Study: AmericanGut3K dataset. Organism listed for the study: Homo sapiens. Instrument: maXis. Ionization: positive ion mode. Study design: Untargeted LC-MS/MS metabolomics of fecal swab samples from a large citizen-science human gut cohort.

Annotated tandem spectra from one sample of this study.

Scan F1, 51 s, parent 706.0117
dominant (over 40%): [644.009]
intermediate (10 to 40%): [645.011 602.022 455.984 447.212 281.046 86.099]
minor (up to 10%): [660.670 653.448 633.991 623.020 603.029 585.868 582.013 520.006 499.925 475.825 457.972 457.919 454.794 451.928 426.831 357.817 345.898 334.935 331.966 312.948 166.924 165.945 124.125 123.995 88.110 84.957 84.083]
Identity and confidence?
C20H23F2KNO20S+ fits the precursor and fragments; [M+K]+ of C20H23F2NO20S. Structure not assigned.
Annotated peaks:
  165.945 C2NO6S+
  426.831 C3KO20S+

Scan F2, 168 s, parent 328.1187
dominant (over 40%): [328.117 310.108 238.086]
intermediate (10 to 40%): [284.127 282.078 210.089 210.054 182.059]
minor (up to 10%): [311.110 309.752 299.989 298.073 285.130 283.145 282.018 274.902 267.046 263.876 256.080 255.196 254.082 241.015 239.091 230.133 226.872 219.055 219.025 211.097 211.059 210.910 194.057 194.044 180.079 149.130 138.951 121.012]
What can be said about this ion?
Best ion formula, uncertain: C18H18NO5+.
Annotated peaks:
  182.059 C12H8NO+
  194.044 C9H8NO4+
  210.054 C13H8NO2+
  210.089 C11H14O4+•
  238.086 C15H12NO2+ loss of C3H6O3
  254.082 C15H12NO3+ loss of C3H6O2
  284.127 C17H18NO3+ loss of CO2
  310.108 C18H16NO4+ loss of H2O
  328.117 C18H18NO5+ precursor

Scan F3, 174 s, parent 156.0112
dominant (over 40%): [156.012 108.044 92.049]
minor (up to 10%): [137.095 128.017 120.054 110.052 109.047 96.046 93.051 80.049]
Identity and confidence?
The ion is C6H6NO2S+.
Annotated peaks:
  92.049 C6H6N+ loss of O2S
  108.044 C6H6NO+ loss of OS
  128.017 C5H6NOS+ loss of CO
  156.012 C6H6NO2S+ precursor

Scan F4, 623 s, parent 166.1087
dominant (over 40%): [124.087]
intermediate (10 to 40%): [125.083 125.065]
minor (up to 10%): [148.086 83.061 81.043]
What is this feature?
Ion C7H12N5+, likely [M+H]+ of C7H11N5; structure open.
Annotated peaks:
  83.061 C4H7N2+ loss of C3H5N3
  124.087 C6H10N3+ loss of CH2N2
  125.083 C5H9N4+ loss of C2H3N
Ranked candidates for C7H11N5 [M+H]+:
  2-(4,6-dimethylpyrimidin-2-yl)guanidine, Cc1cc(C)nc(N=C(N)N)n1, p=0.21
  2-(2,6-dimethylpyrimidin-4-yl)guanidine, Cc1cc(N=C(N)N)nc(C)n1, p=0.08
  something else, p=0.71
